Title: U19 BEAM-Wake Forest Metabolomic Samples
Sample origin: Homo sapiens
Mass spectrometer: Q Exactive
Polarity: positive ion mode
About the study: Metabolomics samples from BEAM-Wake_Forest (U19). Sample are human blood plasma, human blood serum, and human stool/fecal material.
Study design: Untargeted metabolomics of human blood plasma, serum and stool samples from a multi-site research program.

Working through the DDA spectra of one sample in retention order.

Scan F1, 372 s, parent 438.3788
**>70%** 89.060
**30-70%** 57.070 [C4H9+] / 71.086 [C5H11+] / 133.086 / 239.149 [C10H23O6+]
**10-30%** 85.101 [C6H13+] / 177.112 / 421.352 [C23H49O6+]
**<10%** 240.152 / 422.356
Ion C23H52NO6+, likely [M+NH4]+ of C23H48O6; structure open.
Structure candidates for C23H48O6 [M+NH4]+, most likely first: 2-[2-[2-[2-(2-tridecoxyethoxy)ethoxy]ethoxy]ethoxy]ethanol, CCCCCCCCCCCCCOCCOCCOCCOCCOCCO: 0.30; something else: 0.70

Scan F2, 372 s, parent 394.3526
**>70%** 89.060
**30-70%** 57.070 [C4H9+] / 71.086 [C5H11+] / 133.086 / 195.123 [C8H19O5+]
**10-30%** 85.101 [C6H13+] / 377.326 [C21H45O5+]
**<10%** 151.097 [C6H15O4+] / 177.112 / 196.127
Ion C21H48NO5+, likely [M+NH4]+ of C21H44O5; structure open. Likely class: Organooxygen compounds.
Structure candidates for C21H44O5 [M+NH4]+, most likely first: 2-[2-[2-(2-tridecoxyethoxy)ethoxy]ethoxy]ethanol, CCCCCCCCCCCCCOCCOCCOCCOCCO: 0.30; 2-[2-[2-[2-(11-methyldodecoxy)ethoxy]ethoxy]ethoxy]ethanol, CC(C)CCCCCCCCCCOCCOCCOCCOCCO: 0.05; something else: 0.65

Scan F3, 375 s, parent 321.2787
**>70%** 67.055 [C5H7+] / 81.070 [C6H9+] / 95.086 [C7H11+]
**30-70%** 69.070 [C5H9+] / 87.044 [C4H7O2+] / 93.070 [C7H9+] / 109.101 [C8H13+] / 113.060 [C6H9O2+] / 121.101 [C9H13+] / 321.279 [C21H37O2+ precursor]
Ion formula C21H37O2+; adduct and structure open.

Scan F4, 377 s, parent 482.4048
**>70%** 89.060
**30-70%** 133.086
**10-30%** 57.070 [C4H9+] / 71.086 [C5H11+] / 85.101 [C6H13+] / 177.112 / 283.175 [C12H27O7+]
**<10%** 90.063 / 465.378 [C25H53O7+]
Ion C25H56NO7+, likely [M+NH4]+ of C25H52O7; structure open. Likely class: Organooxygen compounds.
Structure candidates for C25H52O7 [M+NH4]+, most likely first: CCCCCCCCCCCCCOCCOCCOCCOCCOCCOCCO: 0.30; CC(C)CCCCCCCCCCOCCOCCOCCOCCOCCOCCO: 0.11; something else: 0.59

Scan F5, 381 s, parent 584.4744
**>70%** 89.060 [C4H9O2+]
**30-70%** 57.070 [C4H9+] / 71.086 [C5H11+] / 133.086 [C6H13O3+]
**10-30%** 85.101 [C6H13+] / 177.112 [C8H17O4+]
**<10%** 87.044 [C4H7O2+] / 103.039 [C4H7O3+] / 223.094 / 371.227 [C16H35O9+]
Ion C30H66NO9+, likely [M+NH4]+ of C30H62O9; structure open.
Structure candidates for C30H62O9 [M+NH4]+, most likely first: CCCCCCCCCCCCCCOCCOCCOCCOCCOCCOCCOCCOCCO: 0.50; something else: 0.50

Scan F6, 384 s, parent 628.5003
**>70%** 89.060 [C4H9O2+]
**30-70%** 57.070 [C4H9+] / 133.086 [C6H13O3+]
**10-30%** 71.086 [C5H11+] / 85.101 [C6H13+] / 177.112 [C8H17O4+]
**<10%** 73.065 [C4H9O+] / 83.086 [C6H11+] / 87.044 [C4H7O2+] / 117.091 [C6H13O2+]
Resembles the [M+NH4]+ spectrum of Polidocanol (CCCCCCCCCCCCOCCOCCOCCOCCOCCOCCOCCOCCOCCO, m/z 600.4681); the precursor differs by +C2H4. So [M+NH4]+ of C32H66O10. Reads as C2H4 more (chain two carbons longer, or two methyls). The formula is firmer than the structure.

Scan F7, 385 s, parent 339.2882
**>70%** 113.060 [C6H9O2+]
**30-70%** 81.070 [C6H9+] / 95.086 [C7H11+]
**10-30%** 67.055 [C5H7+] / 83.086 [C6H11+] / 85.029 [C4H5O2+] / 95.049 [C6H7O+] / 109.101 [C8H13+] / 121.101 [C9H13+] / 321.279 [C21H37O2+]
Ion formula C21H39O3+; adduct and structure open.

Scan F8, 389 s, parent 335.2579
**>70%** 95.049 [C6H7O+]
**30-70%** 81.034 [C5H5O+] / 107.049 [C7H7O+] / 275.237 [C19H31O+]
**10-30%** 67.055 [C5H7+] / 69.070 [C5H9+] / 81.070 [C6H9+] / 95.086 [C7H11+] / 109.101 [C8H13+] / 135.117 [C10H15+]
Ion formula C21H35O3+; adduct and structure open.

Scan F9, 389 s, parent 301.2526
**>70%** 95.049 [C6H7O+]
**30-70%** 67.055 [C5H7+] / 81.034 [C5H5O+] / 81.070 [C6H9+]
**10-30%** 69.070 [C5H9+] / 79.054 [C6H7+] / 93.070 [C7H9+] / 95.086 [C7H11+] / 107.049 [C7H7O+] / 121.101 [C9H13+]
Ion formula C21H33O+; adduct and structure open.

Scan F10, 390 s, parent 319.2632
**>70%** 85.028 [C4H5O2+]
**30-70%** 67.055 [C5H7+] / 81.070 [C6H9+] / 93.070 [C7H9+] / 95.086 [C7H11+] / 113.060 [C6H9O2+] / 121.101 [C9H13+] / 135.117 [C10H15+]
**10-30%** 69.070 [C5H9+] / 95.049 [C6H7O+]
Ion formula C21H35O2+; adduct and structure open.

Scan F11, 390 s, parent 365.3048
**>70%** 81.070 [C6H9+] / 95.086 [C7H11+]
**30-70%** 57.070 [C4H9+] / 67.055 [C5H7+] / 69.070 [C5H9+] / 71.086 [C5H11+] / 89.060 / 109.101 [C8H13+] / 121.101 [C9H13+] / 151.097
Level 3: related to FA 19:2 amide of alanine, with +CH -N (-0.9952 Da). So [M+H]+ of C23H40O3. The link is tentative.

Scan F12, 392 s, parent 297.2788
**>70%** 297.279 [C19H37O2+ precursor]
**30-70%** 57.070 [C4H9+] / 81.070 [C6H9+] / 87.044 [C4H7O2+] / 95.086 [C7H11+]
**10-30%** 67.055 [C5H7+] / 69.070 [C5H9+] / 71.086 [C5H11+] / 83.086 [C6H11+] / 279.268 [C19H35O+]
Ion formula C19H37O2+; adduct and structure open.

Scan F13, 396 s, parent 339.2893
**>70%** 81.070 [C6H9+] / 95.086 [C7H11+]
**30-70%** 67.055 [C5H7+] / 69.070 [C5H9+] / 83.086 [C6H11+] / 109.101 [C8H13+] / 121.101 [C9H13+] / 135.117 [C10H15+] / 280.264
**10-30%** 97.101 [C7H13+]
Ion formula C21H39O3+; adduct and structure open.

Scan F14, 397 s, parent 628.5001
**>70%** 89.060 [C4H9O2+]
**30-70%** 133.086 [C6H13O3+]
**10-30%** 57.070 [C4H9+] / 71.086 [C5H11+] / 85.101 [C6H13+] / 177.112 [C8H17O4+]
**<10%** 87.044 [C4H7O2+] / 97.101 [C7H13+] / 105.070 [C8H9+] / 111.117 [C8H15+]
Ion C32H70NO10+, likely [M+NH4]+ of C32H66O10; structure open. Likely class: Organooxygen compounds.
Structure candidates for C32H66O10 [M+NH4]+, most likely first: CCCCCCCCCCCCCCOCCOCCOCCOCCOCCOCCOCCOCCOCCO: 0.50; something else: 0.50

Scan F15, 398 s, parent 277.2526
**>70%** 81.034 [C5H5O+]
**30-70%** 67.055 [C5H7+] / 69.070 [C5H9+] / 81.070 [C6H9+] / 95.086 [C7H11+] / 109.101 [C8H13+] / 277.252 [C19H33O+ precursor]
**10-30%** 57.070 [C4H9+] / 93.070 [C7H9+] / 133.101 [C10H13+]
Ion formula C19H33O+; adduct and structure open.

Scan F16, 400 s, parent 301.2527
**>70%** 81.034 [C5H5O+] / 95.049 [C6H7O+]
**30-70%** 67.055 [C5H7+] / 81.070 [C6H9+]
**10-30%** 69.070 [C5H9+] / 79.054 [C6H7+] / 95.085 [C7H11+] / 107.049 [C7H7O+] / 109.101 [C8H13+] / 121.101 [C9H13+]
Ion formula C21H33O+; adduct and structure open.
Structure candidates, most likely first: 2-[(1E,8Z,11Z)-heptadeca-1,8,11-trienyl]furan, CCCCCC=CCC=CCCCCCC=Cc1ccco1 as [M+H]+: 0.44; 1,4-Epoxy-16-hydroxyheneicos-1,3,12,14-tetraene, CCCCCC(O)C=CC=CCCCCCCCc1ccco1 as [M+H-H2O]+: 0.09; something else: 0.47

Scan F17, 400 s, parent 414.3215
**>70%** 81.070 [C6H9+] / 95.086 [C7H11+]
**30-70%** 67.055 [C5H7+] / 93.070 [C7H9+] / 107.086 [C8H11+] / 109.101 [C8H13+] / 121.101 [C9H13+] / 133.101 [C10H13+] / 135.117 [C10H15+] / 259.242
Ion C23H44NO5+, likely [M+NH4]+ of C23H40O5; structure open.

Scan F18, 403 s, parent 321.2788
**>70%** 67.055 [C5H7+] / 81.070 [C6H9+] / 95.086 [C7H11+]
**30-70%** 69.070 [C5H9+] / 79.054 [C6H7+] / 83.086 [C6H11+] / 93.070 [C7H9+] / 107.086 [C8H11+] / 109.101 [C8H13+] / 121.101 [C9H13+]
Ion formula C21H37O2+; adduct and structure open.

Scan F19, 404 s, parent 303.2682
**>70%** 81.034 [C5H5O+]
**30-70%** 67.055 [C5H7+] / 69.070 [C5H9+] / 81.070 [C6H9+] / 83.086 [C6H11+] / 93.070 [C7H9+] / 95.086 [C7H11+] / 121.101 [C9H13+] / 303.268 [C21H35O+ precursor]
**10-30%** 91.054 [C7H7+]
Ion formula C21H35O+; adduct and structure open.

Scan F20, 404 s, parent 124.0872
**>70%** 124.087 [C6H10N3+ precursor]
**10-30%** 83.060 [C4H7N2+]
**<10%** 56.050 [C3H6N+] / 64.928 / 68.050 [C4H6N+] / 81.045 [C4H5N2+] / 82.053 / 84.044 / 96.068 / 107.060 [C6H7N2+]
Ion formula C6H10N3+; adduct and structure open.

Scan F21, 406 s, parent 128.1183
**>70%** 111.092 [C6H11N2+]
**30-70%** 70.065 [C4H8N+] / 85.076 [C4H9N2+]
**10-30%** 59.061 [C2H7N2+] / 128.118 [C6H14N3+ precursor]
**<10%** 58.066 [C3H8N+] / 82.065 [C5H8N+] / 84.081 [C5H10N+] / 86.060 / 112.095
Ion formula C6H14N3+; adduct and structure open.
Structure candidates for C6H13N3 [M+H]+, most likely first: 2-(2-methyl-4,5-dihydroimidazol-1-yl)ethanamine, CC1=NCCN1CCN: 0.10; something else: 0.90

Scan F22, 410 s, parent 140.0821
**>70%** 98.071 [C4H8N3+]
**30-70%** 122.071 [C6H8N3+] / 140.082 [C6H10N3O+ precursor]
**10-30%** 59.061 [C2H7N2+] / 74.097 / 99.055 [C4H7N2O+] / 113.964 / 116.972
**<10%** 58.029 [C2H4NO+] / 95.060 [C5H7N2+]
Ion C6H10N3O+, likely [M+H]+ of C6H9N3O; structure open. Likely class: Organonitrogen compounds.

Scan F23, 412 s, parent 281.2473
**>70%** 57.070 [C4H9+] / 71.086 [C5H11+] / 81.070 [C6H9+]
**30-70%** 67.055 [C5H7+] / 69.070 [C5H9+] / 83.086 [C6H11+] / 95.086 [C7H11+] / 97.101 [C7H13+] / 109.101 [C8H13+] / 123.117 [C9H15+]
Ion formula C18H33O2+; adduct and structure open.

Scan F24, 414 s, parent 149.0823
**>70%** 67.029 [C3H3N2+]
**30-70%** 149.082 [C7H9N4+ precursor]
**10-30%** 105.034 / 107.060 [C6H7N2+] / 108.056 [C5H6N3+] / 108.068 [C6H8N2+•] / 109.064 [C5H7N3+•] / 109.076 [C6H9N2+] / 122.071 [C6H8N3+]
**<10%** 111.079
Ion formula C7H9N4+; adduct and structure open.

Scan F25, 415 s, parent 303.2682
**>70%** 95.049 [C6H7O+]
**30-70%** 81.034 [C5H5O+]
**10-30%** 67.055 [C5H7+] / 81.070 [C6H9+] / 90.977 / 95.086 [C7H11+] / 107.049 [C7H7O+] / 303.268 [C21H35O+ precursor]
**<10%** 69.070 [C5H9+] / 121.101 [C9H13+]
Ion formula C21H35O+; adduct and structure open.

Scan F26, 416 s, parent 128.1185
**>70%** 111.092 [C6H11N2+]
**30-70%** 70.065 [C4H8N+] / 85.076 [C4H9N2+]
**10-30%** 59.061 [C2H7N2+] / 128.118 [C6H14N3+ precursor]
**<10%** 60.045 / 83.061 [C4H7N2+] / 86.060 / 112.095
Ion formula C6H14N3+; adduct and structure open.
Structure candidates for C6H13N3 [M+H]+, most likely first: 2-(2-methyl-4,5-dihydroimidazol-1-yl)ethanamine, CC1=NCCN1CCN: 0.10; something else: 0.90

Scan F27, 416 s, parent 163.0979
**>70%** 122.072 [C6H8N3+] / 163.098 [C8H11N4+ precursor]
**30-70%** 54.034 [C3H4N+] / 81.045 [C4H5N2+] / 82.053 / 123.079 [C6H9N3+•]
**10-30%** 57.070 [C4H9+] / 89.060 / 124.087 [C6H10N3+] / 136.087 [C7H10N3+]
Ion formula C8H11N4+; adduct and structure open.

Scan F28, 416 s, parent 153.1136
**>70%** 112.087 [C5H10N3+] / 153.114 [C7H13N4+ precursor]
**30-70%** 70.065 [C4H8N+] / 110.072 [C5H8N3+] / 111.092 [C6H11N2+] / 136.087 [C7H10N3+]
**10-30%** 71.061 [C3H7N2+] / 72.081 [C4H10N+] / 95.060 [C5H7N2+] / 111.079
Ion formula C7H13N4+; adduct and structure open.

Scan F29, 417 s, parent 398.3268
**>70%** 380.316 [C23H42NO3+]
**30-70%** 81.070 [C6H9+] / 95.086 [C7H11+] / 381.319
**10-30%** 55.055 [C4H7+] / 67.055 [C5H7+] / 81.034 [C5H5O+] / 83.086 [C6H11+] / 109.101 [C8H13+] / 121.102 [C9H13+]
Ion formula C23H44NO4+; adduct and structure open.

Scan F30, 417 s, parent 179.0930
**>70%** 137.083 [C6H9N4+]
**10-30%** 95.060 [C5H7N2+] / 179.093 [C8H11N4O+ precursor]
**<10%** 73.029 / 96.056 [C4H6N3+] / 110.071 [C5H8N3+] / 136.087 [C7H10N3+] / 138.103 / 139.098 / 161.082 [C8H9N4+]
Ion formula C8H11N4O+; adduct and structure open.

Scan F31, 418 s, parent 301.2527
**>70%** 81.034 [C5H5O+] / 95.049 [C6H7O+]
**30-70%** 67.055 [C5H7+] / 81.070 [C6H9+]
**10-30%** 79.054 [C6H7+] / 93.070 [C7H9+] / 95.086 [C7H11+] / 107.049 [C7H7O+] / 109.101 [C8H13+] / 121.101 [C9H13+]
Ion formula C21H33O+; adduct and structure open.

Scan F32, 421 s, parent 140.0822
**>70%** 98.071 [C4H8N3+]
**30-70%** 122.071 [C6H8N3+] / 140.082 [C6H10N3O+ precursor]
**10-30%** 74.097 / 99.055 [C4H7N2O+]
**<10%** 58.029 [C2H4NO+] / 59.061 [C2H7N2+] / 95.060 [C5H7N2+] / 97.076 [C5H9N2+] / 100.051 [C3H6N3O+]
Ion formula C6H10N3O+; adduct and structure open.

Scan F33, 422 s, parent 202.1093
**>70%** 161.082 [C8H9N4+]
**30-70%** 128.144 / 202.109 [C10H12N5+ precursor]
**10-30%** 93.045 [C5H5N2+] / 120.056 [C6H6N3+] / 134.071 [C7H8N3+] / 179.093
**<10%** 79.029 [C4H3N2+] / 119.061 [C7H7N2+] / 162.078 [C7H8N5+]
Ion formula C10H12N5+; adduct and structure open.

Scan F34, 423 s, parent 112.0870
**>70%** 83.060 [C4H7N2+] / 112.087 [C5H10N3+ precursor]
**30-70%** 70.065 [C4H8N+]
**10-30%** 54.034 [C3H4N+] / 71.061 [C3H7N2+] / 85.076 [C4H9N2+] / 95.060 [C5H7N2+] / 96.081
**<10%** 69.045 [C3H5N2+] / 89.002
Ion C5H10N3+, likely [M+H]+ of C5H9N3; structure open.

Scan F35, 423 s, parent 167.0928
**>70%** 125.082 [C5H9N4+]
**30-70%** 124.087 [C6H10N3+]
**10-30%** 109.076 [C6H9N2+] / 111.092 [C6H11N2+] / 150.103 / 167.093 [C7H11N4O+ precursor]
**<10%** 59.061 [C2H7N2+] / 83.060 [C4H7N2+] / 85.076 [C4H9N2+] / 122.071 [C6H8N3+]
Ion formula C7H11N4O+; adduct and structure open.

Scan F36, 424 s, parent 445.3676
**>70%** 165.091 [C10H13O2+]
**10-30%** 57.070 [C4H9+] / 69.070 [C5H9+] / 83.086 [C6H11+] / 95.086 [C7H11+] / 97.101 [C7H13+] / 149.096 [C10H13O+] / 166.094 / 191.107 [C12H15O2+] / 205.122 [C13H17O2+]
Ion formula C29H49O3+; adduct and structure open.

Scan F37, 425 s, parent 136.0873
**>70%** 136.087 [C7H10N3+ precursor]
**30-70%** 95.060 [C5H7N2+] / 96.056 [C4H6N3+] / 96.068 / 109.076 [C6H9N2+] / 111.055
**10-30%** 55.042 / 68.050 [C4H6N+] / 93.045 [C5H5N2+]
**<10%** 134.072
Ion formula C7H10N3+; adduct and structure open.

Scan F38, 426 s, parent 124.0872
**>70%** 124.087 [C6H10N3+ precursor]
**10-30%** 83.060 [C4H7N2+]
**<10%** 56.050 [C3H6N+] / 68.050 [C4H6N+] / 81.045 [C4H5N2+] / 82.053 / 84.044 / 96.068 / 97.076 [C5H9N2+] / 107.060 [C6H7N2+]
Ion formula C6H10N3+; adduct and structure open.
